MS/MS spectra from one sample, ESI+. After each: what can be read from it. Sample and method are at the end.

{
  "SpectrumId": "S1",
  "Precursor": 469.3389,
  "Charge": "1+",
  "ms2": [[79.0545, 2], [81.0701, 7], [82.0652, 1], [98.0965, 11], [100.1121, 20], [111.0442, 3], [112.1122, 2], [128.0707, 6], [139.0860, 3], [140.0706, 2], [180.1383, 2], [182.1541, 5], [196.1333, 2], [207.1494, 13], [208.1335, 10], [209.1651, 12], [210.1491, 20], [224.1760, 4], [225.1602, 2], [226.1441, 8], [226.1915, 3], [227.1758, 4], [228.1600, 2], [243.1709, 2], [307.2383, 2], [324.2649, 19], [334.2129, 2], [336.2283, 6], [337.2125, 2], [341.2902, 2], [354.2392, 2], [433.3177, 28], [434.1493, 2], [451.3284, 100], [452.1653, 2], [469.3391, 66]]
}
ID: C24H45N4O5+; most likely C24H44N4O5 as [M+H]+. No structure assigned. Likely class: Lactams. tR 3.9 min.
Peak formulas, by exact mass: 469.3391 = C24H45N4O5+ (precursor); 451.3284 = C24H43N4O4+ (H2O lost); 433.3177 = C24H41N4O3+ (2 H2O lost); 336.2283 = C18H30N3O3+; 324.2649 = C18H34N3O2+; 227.1758 = C12H23N2O2+; 226.1441 = C12H20NO3+; 224.1760 = C12H22N3O+; 210.1491 = C12H20NO2+; 209.1651 = C12H21N2O+; 208.1335 = C12H18NO2+; 207.1494 = C12H19N2O+; 182.1541 = C11H20NO+; 128.0707 = C6H10NO2+; 100.1121 = C6H14N+; 98.0965 = C6H12N+; 81.0701 = C6H9+

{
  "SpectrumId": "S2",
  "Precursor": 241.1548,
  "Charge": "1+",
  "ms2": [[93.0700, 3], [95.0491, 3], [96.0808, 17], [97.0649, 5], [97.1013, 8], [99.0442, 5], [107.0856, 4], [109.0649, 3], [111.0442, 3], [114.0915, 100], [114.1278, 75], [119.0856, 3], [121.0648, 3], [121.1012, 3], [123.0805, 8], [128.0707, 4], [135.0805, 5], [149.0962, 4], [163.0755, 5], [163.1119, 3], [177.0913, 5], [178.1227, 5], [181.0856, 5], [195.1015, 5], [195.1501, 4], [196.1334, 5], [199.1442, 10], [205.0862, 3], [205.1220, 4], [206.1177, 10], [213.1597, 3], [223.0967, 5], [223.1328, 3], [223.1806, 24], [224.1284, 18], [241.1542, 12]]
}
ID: Ion formula C12H21N2O3+; adduct and structure open. tR 3.9 min.
Peak formulas, by exact mass: 241.1542 = C12H21N2O3+ (precursor); 224.1284 = C12H18NO3+ (NH3 lost); 206.1177 = C12H16NO2+ (H2O + NH3 lost); 199.1442 = C10H19N2O2+ (C2H2O lost); 196.1334 = C11H18NO2+ (CH3NO lost); 195.1015 = C11H15O3+ (CH6N2 lost); 181.0856 = C10H13O3+ (C2H8N2 lost); 178.1227 = C11H16NO+ (CH5NO2 lost); 177.0913 = C11H13O2+ (CH8N2O lost); 163.0755 = C10H11O2+ (C2H10N2O lost); 135.0805 = C9H11O+; 128.0707 = C6H10NO2+; 123.0805 = C8H11O+; 114.1278 = C7H16N+; 114.0915 = C6H12NO+; 107.0856 = C8H11+; 99.0442 = C5H7O2+; 97.1013 = C7H13+; 97.0649 = C6H9O+; 96.0808 = C6H10N+

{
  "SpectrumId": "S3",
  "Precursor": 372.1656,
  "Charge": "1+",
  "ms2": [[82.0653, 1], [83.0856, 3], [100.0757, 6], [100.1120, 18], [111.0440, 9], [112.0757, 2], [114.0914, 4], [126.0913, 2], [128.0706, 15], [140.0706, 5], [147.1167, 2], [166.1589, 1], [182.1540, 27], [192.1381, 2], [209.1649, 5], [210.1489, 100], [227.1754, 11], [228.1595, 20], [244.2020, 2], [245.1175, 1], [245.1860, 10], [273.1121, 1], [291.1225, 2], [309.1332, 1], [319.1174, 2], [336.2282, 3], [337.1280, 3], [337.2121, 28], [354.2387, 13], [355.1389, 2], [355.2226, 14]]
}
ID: Ion formula C17H26NO8+; adduct and structure open. tR 3.9 min.
Peak formulas, by exact mass: 228.1595 = C12H22NO3+; 210.1489 = C12H20NO2+; 182.1540 = C11H20NO+; 111.0440 = C6H7O2+

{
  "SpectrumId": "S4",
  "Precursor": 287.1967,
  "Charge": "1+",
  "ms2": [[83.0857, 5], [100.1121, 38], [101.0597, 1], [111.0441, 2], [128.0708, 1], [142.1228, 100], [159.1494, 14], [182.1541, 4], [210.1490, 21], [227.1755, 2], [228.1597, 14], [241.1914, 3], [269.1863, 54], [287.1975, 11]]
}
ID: C14H27N2O4+; most likely C14H26N2O4 as [M+H]+. No structure assigned. Likely class: Fatty Acyls. tR 3.9 min.
Structure candidates for C14H26N2O4 [M+H]+, most likely first: 17% CC(=O)NCCCCCCNC(=O)CCCCC(=O)O (in silico); 83% none of these
Peak formulas, by exact mass: 287.1975 = C14H27N2O4+ (precursor); 269.1863 = C14H25N2O3+ (H2O lost); 228.1597 = C12H22NO3+ (C2H5NO lost); 210.1490 = C12H20NO2+ (C2H7NO2 lost); 182.1541 = C11H20NO+; 159.1494 = C8H19N2O+; 142.1228 = C8H16NO+; 100.1121 = C6H14N+; 83.0857 = C6H11+

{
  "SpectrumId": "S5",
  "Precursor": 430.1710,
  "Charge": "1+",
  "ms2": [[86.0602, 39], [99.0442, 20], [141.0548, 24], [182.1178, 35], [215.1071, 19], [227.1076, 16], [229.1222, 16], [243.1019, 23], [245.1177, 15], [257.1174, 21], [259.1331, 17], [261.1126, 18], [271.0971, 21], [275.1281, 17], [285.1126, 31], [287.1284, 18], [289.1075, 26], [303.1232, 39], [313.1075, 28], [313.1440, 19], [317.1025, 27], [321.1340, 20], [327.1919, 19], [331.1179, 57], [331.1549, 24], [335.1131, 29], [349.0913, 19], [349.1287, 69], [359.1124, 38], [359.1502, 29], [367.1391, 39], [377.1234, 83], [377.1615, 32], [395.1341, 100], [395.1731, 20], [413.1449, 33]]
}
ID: Ion formula C19H28NO10+; adduct and structure open. tR 3.9 min.
Peak formulas, by exact mass: 413.1449 = C19H25O10+ (NH3 lost); 395.1341 = C19H23O9+ (H2O + NH3 lost); 377.1234 = C19H21O8+ (2 H2O + NH3 lost); 367.1391 = C18H23O8+ (CH5NO2 lost); 359.1124 = C19H19O7+ (H9NO3 lost); 349.1287 = C18H21O7+ (CH7NO3 lost); 349.0913 = C17H17O8+ (C2H11NO2 lost); 335.1131 = C17H19O7+ (C2H9NO3 lost); 331.1179 = C18H19O6+ (CH9NO4 lost); 321.1340 = C17H21O6+; 317.1025 = C17H17O6+; 313.1075 = C18H17O5+; 303.1232 = C17H19O5+; 289.1075 = C16H17O5+; 287.1284 = C17H19O4+; 285.1126 = C17H17O4+; 275.1281 = C16H19O4+; 271.0971 = C16H15O4+; 261.1126 = C15H17O4+; 259.1331 = C16H19O3+; 257.1174 = C16H17O3+; 245.1177 = C15H17O3+; 229.1222 = C15H17O2+; 227.1076 = C15H15O2+; 215.1071 = C14H15O2+; 182.1178 = C10H16NO2+; 141.0548 = C7H9O3+; 99.0442 = C5H7O2+

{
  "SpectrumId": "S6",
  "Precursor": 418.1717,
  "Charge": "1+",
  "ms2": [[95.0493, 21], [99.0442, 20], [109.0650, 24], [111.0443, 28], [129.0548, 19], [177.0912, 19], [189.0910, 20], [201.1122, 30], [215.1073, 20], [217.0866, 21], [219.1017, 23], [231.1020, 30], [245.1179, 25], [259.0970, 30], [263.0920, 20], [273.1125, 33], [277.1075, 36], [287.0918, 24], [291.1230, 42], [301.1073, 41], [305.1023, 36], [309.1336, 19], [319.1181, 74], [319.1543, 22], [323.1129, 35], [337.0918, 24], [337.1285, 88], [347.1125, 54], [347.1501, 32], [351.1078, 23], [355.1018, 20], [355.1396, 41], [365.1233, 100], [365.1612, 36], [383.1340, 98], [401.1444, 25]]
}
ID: C18H28NO10+; most likely C18H24O10 as [M+NH4]+. No structure assigned. tR 4.0 min.
Peak formulas, by exact mass: 401.1444 = C18H25O10+ (NH3 lost); 383.1340 = C18H23O9+ (H2O + NH3 lost); 365.1233 = C18H21O8+ (2 H2O + NH3 lost); 355.1396 = C17H23O8+ (CH5NO2 lost); 355.1018 = C16H19O9+ (C2H9NO lost); 351.1078 = C17H19O8+ (CH9NO2 lost); 347.1125 = C18H19O7+ (H9NO3 lost); 337.1285 = C17H21O7+ (CH7NO3 lost); 337.0918 = C16H17O8+ (C2H11NO2 lost); 323.1129 = C16H19O7+ (C2H9NO3 lost); 319.1181 = C17H19O6+ (CH9NO4 lost); 309.1336 = C16H21O6+; 305.1023 = C16H17O6+; 301.1073 = C17H17O5+; 291.1230 = C16H19O5+; 287.0918 = C16H15O5+; 277.1075 = C15H17O5+; 273.1125 = C16H17O4+; 259.0970 = C15H15O4+; 245.1179 = C15H17O3+; 219.1017 = C13H15O3+; 217.0866 = C13H13O3+; 215.1073 = C14H15O2+; 201.1122 = C10H17O4+; 189.0910 = C12H13O2+; 177.0912 = C11H13O2+; 129.0548 = C6H9O3+; 111.0443 = C6H7O2+; 109.0650 = C7H9O+; 99.0442 = C5H7O2+; 95.0493 = C6H7O+

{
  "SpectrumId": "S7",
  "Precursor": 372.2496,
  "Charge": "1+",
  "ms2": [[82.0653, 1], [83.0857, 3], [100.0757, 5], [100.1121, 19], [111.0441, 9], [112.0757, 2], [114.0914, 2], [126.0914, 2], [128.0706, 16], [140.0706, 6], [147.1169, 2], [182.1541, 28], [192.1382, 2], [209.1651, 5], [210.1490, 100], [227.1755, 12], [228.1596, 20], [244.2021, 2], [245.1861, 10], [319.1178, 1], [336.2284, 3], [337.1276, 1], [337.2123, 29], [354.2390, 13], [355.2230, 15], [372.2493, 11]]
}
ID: C18H34N3O5+; most likely C18H33N3O5 as [M+H]+. No structure assigned. Likely class: Fatty Acyls. tR 4.0 min.
Peak formulas, by exact mass: 372.2493 = C18H34N3O5+ (precursor); 355.2230 = C18H31N2O5+ (NH3 lost); 354.2390 = C18H32N3O4+ (H2O lost); 337.2123 = C18H29N2O4+ (H2O + NH3 lost); 245.1861 = C12H25N2O3+; 228.1596 = C12H22NO3+; 227.1755 = C12H23N2O2+; 210.1490 = C12H20NO2+; 209.1651 = C12H21N2O+; 182.1541 = C11H20NO+; 140.0706 = C7H10NO2+; 128.0706 = C6H10NO2+; 111.0441 = C6H7O2+; 100.1121 = C6H14N+; 100.0757 = C5H10NO+

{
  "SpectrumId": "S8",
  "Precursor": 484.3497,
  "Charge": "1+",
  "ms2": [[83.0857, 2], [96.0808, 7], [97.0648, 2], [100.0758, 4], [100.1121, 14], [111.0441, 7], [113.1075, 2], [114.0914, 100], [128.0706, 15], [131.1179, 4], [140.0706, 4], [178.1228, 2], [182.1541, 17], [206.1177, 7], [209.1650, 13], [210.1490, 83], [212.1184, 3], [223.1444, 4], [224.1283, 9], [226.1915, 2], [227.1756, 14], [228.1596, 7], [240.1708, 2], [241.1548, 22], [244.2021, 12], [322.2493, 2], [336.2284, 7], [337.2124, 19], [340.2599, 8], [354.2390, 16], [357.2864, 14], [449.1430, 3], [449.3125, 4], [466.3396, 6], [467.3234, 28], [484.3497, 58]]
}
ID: C24H46N5O5+; most likely C24H45N5O5 as [M+H]+. No structure assigned. tR 4.0 min.
Peak formulas, by exact mass: 484.3497 = C24H46N5O5+ (precursor); 467.3234 = C24H43N4O5+ (NH3 lost); 466.3396 = C24H44N5O4+ (H2O lost); 357.2864 = C18H37N4O3+; 354.2390 = C18H32N3O4+; 340.2599 = C18H34N3O3+; 337.2124 = C18H29N2O4+; 336.2284 = C18H30N3O3+; 244.2021 = C12H26N3O2+; 241.1548 = C12H21N2O3+; 228.1596 = C12H22NO3+; 227.1756 = C12H23N2O2+; 224.1283 = C12H18NO3+; 210.1490 = C12H20NO2+; 209.1650 = C12H21N2O+; 206.1177 = C12H16NO2+; 182.1541 = C11H20NO+; 140.0706 = C7H10NO2+; 131.1179 = C6H15N2O+; 128.0706 = C6H10NO2+; 114.0914 = C6H12NO+; 111.0441 = C6H7O2+; 100.1121 = C6H14N+; 96.0808 = C6H10N+

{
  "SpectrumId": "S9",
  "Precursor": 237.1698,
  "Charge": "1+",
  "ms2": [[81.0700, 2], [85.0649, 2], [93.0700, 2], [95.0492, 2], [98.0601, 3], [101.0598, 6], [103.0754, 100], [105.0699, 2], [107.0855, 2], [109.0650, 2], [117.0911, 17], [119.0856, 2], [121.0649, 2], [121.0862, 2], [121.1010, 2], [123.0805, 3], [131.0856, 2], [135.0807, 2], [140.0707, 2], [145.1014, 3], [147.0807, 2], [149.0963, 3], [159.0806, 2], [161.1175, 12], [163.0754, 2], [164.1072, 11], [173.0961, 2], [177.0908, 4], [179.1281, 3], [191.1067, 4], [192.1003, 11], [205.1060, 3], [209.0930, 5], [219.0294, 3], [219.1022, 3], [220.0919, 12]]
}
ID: C11H25O5+; most likely C11H24O5 as [M+H]+. No structure assigned. Likely class: Organooxygen compounds. tR 4.0 min.
Peak formulas, by exact mass: 161.1175 = C8H17O3+ (C3H8O2 lost); 117.0911 = C6H13O2+; 103.0754 = C5H11O2+; 101.0598 = C5H9O2+

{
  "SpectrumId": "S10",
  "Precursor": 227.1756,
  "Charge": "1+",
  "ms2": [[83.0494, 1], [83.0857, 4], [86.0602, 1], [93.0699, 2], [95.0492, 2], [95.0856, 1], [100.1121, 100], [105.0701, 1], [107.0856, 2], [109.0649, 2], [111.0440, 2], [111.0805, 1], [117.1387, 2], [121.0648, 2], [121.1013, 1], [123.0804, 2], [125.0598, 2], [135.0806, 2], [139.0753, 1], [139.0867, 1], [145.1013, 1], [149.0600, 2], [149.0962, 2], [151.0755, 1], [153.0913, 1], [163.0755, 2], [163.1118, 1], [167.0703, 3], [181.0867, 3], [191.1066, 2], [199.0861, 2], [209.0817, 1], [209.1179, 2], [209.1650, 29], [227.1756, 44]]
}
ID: Ion formula C12H23N2O2+; adduct and structure open. May be an in-source fragment. tR 4.0 min.
Peak formulas, by exact mass: 227.1756 = C12H23N2O2+ (precursor); 209.1650 = C12H21N2O+ (H2O lost); 100.1121 = C6H14N+; 83.0857 = C6H11+

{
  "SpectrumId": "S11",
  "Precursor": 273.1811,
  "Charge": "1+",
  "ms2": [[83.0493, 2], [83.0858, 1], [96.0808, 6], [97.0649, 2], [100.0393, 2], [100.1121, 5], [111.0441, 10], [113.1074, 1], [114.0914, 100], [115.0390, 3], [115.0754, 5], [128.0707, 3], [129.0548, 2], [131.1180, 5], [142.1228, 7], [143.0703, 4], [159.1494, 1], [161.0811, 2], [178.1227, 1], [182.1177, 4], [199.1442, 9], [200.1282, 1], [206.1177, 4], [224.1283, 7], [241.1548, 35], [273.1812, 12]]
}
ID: Ion formula C13H25N2O4+; adduct and structure open. Likely class: Fatty Acyls. tR 4.0 min.
Peak formulas, by exact mass: 273.1812 = C13H25N2O4+ (precursor); 241.1548 = C12H21N2O3+ (CH4O lost); 224.1283 = C12H18NO3+ (CH7NO lost); 206.1177 = C12H16NO2+ (CH9NO2 lost); 199.1442 = C10H19N2O2+ (C3H6O2 lost); 142.1228 = C8H16NO+; 131.1180 = C6H15N2O+; 115.0754 = C6H11O2+; 114.0914 = C6H12NO+; 111.0441 = C6H7O2+; 100.1121 = C6H14N+; 96.0808 = C6H10N+

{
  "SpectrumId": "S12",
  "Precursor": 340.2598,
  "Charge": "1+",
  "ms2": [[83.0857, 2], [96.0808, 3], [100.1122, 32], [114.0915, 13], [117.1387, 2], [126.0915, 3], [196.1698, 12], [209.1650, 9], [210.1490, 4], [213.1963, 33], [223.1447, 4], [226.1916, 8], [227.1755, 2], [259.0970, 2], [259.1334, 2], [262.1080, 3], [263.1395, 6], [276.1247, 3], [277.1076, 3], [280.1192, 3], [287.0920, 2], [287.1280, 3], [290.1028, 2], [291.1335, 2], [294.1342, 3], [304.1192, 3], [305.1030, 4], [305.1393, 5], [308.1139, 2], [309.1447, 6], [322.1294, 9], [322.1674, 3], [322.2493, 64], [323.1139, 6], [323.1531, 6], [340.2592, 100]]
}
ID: C18H34N3O3+; most likely C18H33N3O3 as [M+H]+. No structure assigned. Likely class: Lactams. tR 4.0 min.
Structure candidates for C18H33N3O3 [M+H]+, most likely first: 17% O=C1CCCCCNC(=O)CCCCC(=O)NCCCCCCN1 (in silico); 12% O=C1CCCCCNC(=O)CCCCCNC(=O)CCCCCN1; 71% none of these
Peak formulas, by exact mass: 340.2592 = C18H34N3O3+ (precursor); 322.2493 = C18H32N3O2+ (H2O lost); 226.1916 = C12H24N3O+; 223.1447 = C12H19N2O2+; 213.1963 = C12H25N2O+; 210.1490 = C12H20NO2+; 209.1650 = C12H21N2O+; 196.1698 = C12H22NO+; 126.0915 = C7H12NO+; 114.0915 = C6H12NO+; 100.1122 = C6H14N+; 96.0808 = C6H10N+

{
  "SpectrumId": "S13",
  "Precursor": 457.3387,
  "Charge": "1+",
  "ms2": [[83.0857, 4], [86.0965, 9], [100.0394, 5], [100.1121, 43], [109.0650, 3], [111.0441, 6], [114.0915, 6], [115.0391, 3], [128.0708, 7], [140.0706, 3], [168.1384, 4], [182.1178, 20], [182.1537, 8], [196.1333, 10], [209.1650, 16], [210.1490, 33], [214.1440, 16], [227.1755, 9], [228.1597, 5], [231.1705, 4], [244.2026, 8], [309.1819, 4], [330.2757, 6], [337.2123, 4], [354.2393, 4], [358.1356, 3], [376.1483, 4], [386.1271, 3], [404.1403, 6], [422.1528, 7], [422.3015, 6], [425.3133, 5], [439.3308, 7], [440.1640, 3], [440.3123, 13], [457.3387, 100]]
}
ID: C23H45N4O5+; most likely C23H44N4O5 as [M+H]+. No structure assigned. tR 4.0 min.
Peak formulas, by exact mass: 457.3387 = C23H45N4O5+ (precursor); 440.3123 = C23H42N3O5+ (NH3 lost); 425.3133 = C22H41N4O4+ (CH4O lost); 422.3015 = C23H40N3O4+ (H2O + NH3 lost); 354.2393 = C18H32N3O4+; 330.2757 = C17H36N3O3+; 244.2026 = C12H26N3O2+; 231.1705 = C11H23N2O3+; 228.1597 = C12H22NO3+; 227.1755 = C12H23N2O2+; 214.1440 = C11H20NO3+; 210.1490 = C12H20NO2+; 209.1650 = C12H21N2O+; 196.1333 = C11H18NO2+; 182.1537 = C11H20NO+; 182.1178 = C10H16NO2+; 168.1384 = C10H18NO+; 140.0706 = C7H10NO2+; 128.0708 = C6H10NO2+; 115.0391 = C5H7O3+; 114.0915 = C6H12NO+; 111.0441 = C6H7O2+; 109.0650 = C7H9O+; 100.1121 = C6H14N+; 100.0394 = C4H6NO2+; 86.0965 = C5H12N+; 83.0857 = C6H11+

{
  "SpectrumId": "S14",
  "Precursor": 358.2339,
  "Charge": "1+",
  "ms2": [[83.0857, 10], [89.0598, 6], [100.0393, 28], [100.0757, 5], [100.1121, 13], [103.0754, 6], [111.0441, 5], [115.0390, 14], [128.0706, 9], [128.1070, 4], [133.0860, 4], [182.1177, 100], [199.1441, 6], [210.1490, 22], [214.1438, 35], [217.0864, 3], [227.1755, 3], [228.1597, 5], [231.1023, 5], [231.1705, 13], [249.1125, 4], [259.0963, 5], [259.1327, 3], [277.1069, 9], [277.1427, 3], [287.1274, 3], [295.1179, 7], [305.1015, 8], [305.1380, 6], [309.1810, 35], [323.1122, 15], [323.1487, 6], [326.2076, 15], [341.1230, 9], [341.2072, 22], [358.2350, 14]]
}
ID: C17H32N3O5+; most likely C17H31N3O5 as [M+H]+. No structure assigned. tR 4.0 min.
Peak formulas, by exact mass: 358.2350 = C17H32N3O5+ (precursor); 341.2072 = C17H29N2O5+ (NH3 lost); 326.2076 = C16H28N3O4+ (CH4O lost); 309.1810 = C16H25N2O4+ (CH7NO lost); 231.1705 = C11H23N2O3+; 228.1597 = C12H22NO3+; 214.1438 = C11H20NO3+; 210.1490 = C12H20NO2+; 199.1441 = C10H19N2O2+; 182.1177 = C10H16NO2+; 128.0706 = C6H10NO2+; 115.0390 = C5H7O3+; 111.0441 = C6H7O2+; 103.0754 = C5H11O2+; 100.1121 = C6H14N+; 100.0757 = C5H10NO+; 100.0393 = C4H6NO2+; 83.0857 = C6H11+

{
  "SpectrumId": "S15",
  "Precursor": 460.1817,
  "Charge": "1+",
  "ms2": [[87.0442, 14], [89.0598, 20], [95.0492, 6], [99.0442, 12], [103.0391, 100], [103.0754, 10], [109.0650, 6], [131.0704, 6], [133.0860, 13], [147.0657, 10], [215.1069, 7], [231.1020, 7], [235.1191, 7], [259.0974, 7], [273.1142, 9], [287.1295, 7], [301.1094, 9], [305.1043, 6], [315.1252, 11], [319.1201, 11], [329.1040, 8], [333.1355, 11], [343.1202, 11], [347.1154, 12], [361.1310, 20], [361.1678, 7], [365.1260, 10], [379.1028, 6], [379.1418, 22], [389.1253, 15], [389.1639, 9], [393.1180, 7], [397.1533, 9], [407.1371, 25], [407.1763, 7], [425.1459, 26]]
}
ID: C20H30NO11+; most likely C20H26O11 as [M+NH4]+. No structure assigned. tR 4.0 min.
Peak formulas, by exact mass: 425.1459 = C20H25O10+ (H2O + NH3 lost); 393.1180 = C19H21O9+ (CH9NO2 lost); 379.1028 = C18H19O9+ (C2H11NO2 lost); 231.1020 = C14H15O3+; 215.1069 = C14H15O2+; 147.0657 = C6H11O4+; 133.0860 = C6H13O3+; 131.0704 = C6H11O3+; 109.0650 = C7H9O+; 103.0754 = C5H11O2+; 103.0391 = C4H7O3+; 99.0442 = C5H7O2+; 95.0492 = C6H7O+; 89.0598 = C4H9O2+; 87.0442 = C4H7O2+

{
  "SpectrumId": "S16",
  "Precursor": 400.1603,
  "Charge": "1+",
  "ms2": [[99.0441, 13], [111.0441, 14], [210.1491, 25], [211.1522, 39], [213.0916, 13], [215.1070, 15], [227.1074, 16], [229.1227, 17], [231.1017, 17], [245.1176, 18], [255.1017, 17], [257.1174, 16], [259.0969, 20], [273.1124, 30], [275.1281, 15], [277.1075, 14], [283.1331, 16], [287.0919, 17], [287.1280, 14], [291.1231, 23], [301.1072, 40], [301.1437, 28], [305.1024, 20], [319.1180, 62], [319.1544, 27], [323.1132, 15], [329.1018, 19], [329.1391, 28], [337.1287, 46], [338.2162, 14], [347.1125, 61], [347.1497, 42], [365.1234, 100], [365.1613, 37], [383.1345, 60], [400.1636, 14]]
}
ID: Ion formula C18H26NO9+; adduct and structure open. tR 4.0 min.
Peak formulas, by exact mass: 400.1636 = C18H26NO9+ (precursor); 383.1345 = C18H23O9+ (NH3 lost); 365.1234 = C18H21O8+ (H2O + NH3 lost); 347.1125 = C18H19O7+ (2 H2O + NH3 lost); 337.1287 = C17H21O7+ (CH5NO2 lost); 329.1018 = C18H17O6+ (H9NO3 lost); 323.1132 = C16H19O7+ (C2H7NO2 lost); 319.1180 = C17H19O6+ (CH7NO3 lost); 305.1024 = C16H17O6+ (C2H9NO3 lost); 301.1072 = C17H17O5+ (CH9NO4 lost); 291.1231 = C16H19O5+; 287.1280 = C17H19O4+; 287.0919 = C16H15O5+; 277.1075 = C15H17O5+; 275.1281 = C16H19O4+; 273.1124 = C16H17O4+; 259.0969 = C15H15O4+; 257.1174 = C16H17O3+; 255.1017 = C16H15O3+; 245.1176 = C15H17O3+; 231.1017 = C14H15O3+; 229.1227 = C15H17O2+; 227.1074 = C15H15O2+; 215.1070 = C14H15O2+; 213.0916 = C14H13O2+; 210.1491 = C12H20NO2+; 111.0441 = C6H7O2+; 99.0441 = C5H7O2+

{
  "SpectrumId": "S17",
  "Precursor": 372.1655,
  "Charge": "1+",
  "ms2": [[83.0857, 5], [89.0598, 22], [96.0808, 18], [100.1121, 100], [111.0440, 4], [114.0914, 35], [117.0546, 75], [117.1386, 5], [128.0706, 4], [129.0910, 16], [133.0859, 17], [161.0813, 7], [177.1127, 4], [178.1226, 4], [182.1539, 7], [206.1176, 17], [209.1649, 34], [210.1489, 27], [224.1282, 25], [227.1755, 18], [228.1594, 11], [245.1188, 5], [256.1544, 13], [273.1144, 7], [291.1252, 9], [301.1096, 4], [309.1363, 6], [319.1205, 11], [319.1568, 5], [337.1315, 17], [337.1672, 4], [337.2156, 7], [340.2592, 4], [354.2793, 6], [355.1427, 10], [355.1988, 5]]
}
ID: Ion formula C17H26NO8+; adduct and structure open. tR 4.0 min.
Peak formulas, by exact mass: 256.1544 = C13H22NO4+; 228.1594 = C12H22NO3+; 224.1282 = C12H18NO3+; 210.1489 = C12H20NO2+; 206.1176 = C12H16NO2+; 182.1539 = C11H20NO+; 178.1226 = C11H16NO+; 161.0813 = C7H13O4+; 133.0859 = C6H13O3+; 129.0910 = C7H13O2+; 117.0546 = C5H9O3+; 89.0598 = C4H9O2+; 83.0857 = C6H11+

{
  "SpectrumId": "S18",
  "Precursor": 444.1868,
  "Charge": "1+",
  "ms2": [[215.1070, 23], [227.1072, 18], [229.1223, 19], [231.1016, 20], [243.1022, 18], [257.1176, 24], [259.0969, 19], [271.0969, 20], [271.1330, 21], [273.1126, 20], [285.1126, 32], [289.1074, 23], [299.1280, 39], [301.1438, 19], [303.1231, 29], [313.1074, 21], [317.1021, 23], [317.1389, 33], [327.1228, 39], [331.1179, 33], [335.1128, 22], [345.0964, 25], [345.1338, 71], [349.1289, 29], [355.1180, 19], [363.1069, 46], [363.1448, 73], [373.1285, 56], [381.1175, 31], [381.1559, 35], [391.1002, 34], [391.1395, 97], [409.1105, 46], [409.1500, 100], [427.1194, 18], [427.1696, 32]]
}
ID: C20H30NO10+; most likely C20H26O10 as [M+NH4]+. No structure assigned. tR 4.1 min.
Peak formulas, by exact mass: 409.1500 = C20H25O9+ (H2O + NH3 lost); 391.1395 = C20H23O8+ (2 H2O + NH3 lost); 381.1559 = C19H25O8+ (CH5NO2 lost); 381.1175 = C18H21O9+ (C2H9NO lost); 373.1285 = C20H21O7+ (H9NO3 lost); 363.1448 = C19H23O7+ (CH7NO3 lost); 363.1069 = C18H19O8+ (C2H11NO2 lost); 355.1180 = C20H19O6+ (H11NO4 lost); 349.1289 = C18H21O7+ (C2H9NO3 lost); 345.1338 = C19H21O6+ (CH9NO4 lost); 345.0964 = C18H17O7+ (C2H13NO3 lost); 335.1128 = C17H19O7+; 331.1179 = C18H19O6+; 327.1228 = C19H19O5+; 317.1389 = C18H21O5+; 317.1021 = C17H17O6+; 313.1074 = C18H17O5+; 303.1231 = C17H19O5+; 301.1438 = C18H21O4+; 299.1280 = C18H19O4+; 285.1126 = C17H17O4+; 271.1330 = C17H19O3+; 243.1022 = C15H15O3+; 231.1016 = C14H15O3+; 229.1223 = C15H17O2+; 227.1072 = C15H15O2+; 215.1070 = C14H15O2+

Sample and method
Source given for the study: environmental samples
Acquired on: Q Exactive
Study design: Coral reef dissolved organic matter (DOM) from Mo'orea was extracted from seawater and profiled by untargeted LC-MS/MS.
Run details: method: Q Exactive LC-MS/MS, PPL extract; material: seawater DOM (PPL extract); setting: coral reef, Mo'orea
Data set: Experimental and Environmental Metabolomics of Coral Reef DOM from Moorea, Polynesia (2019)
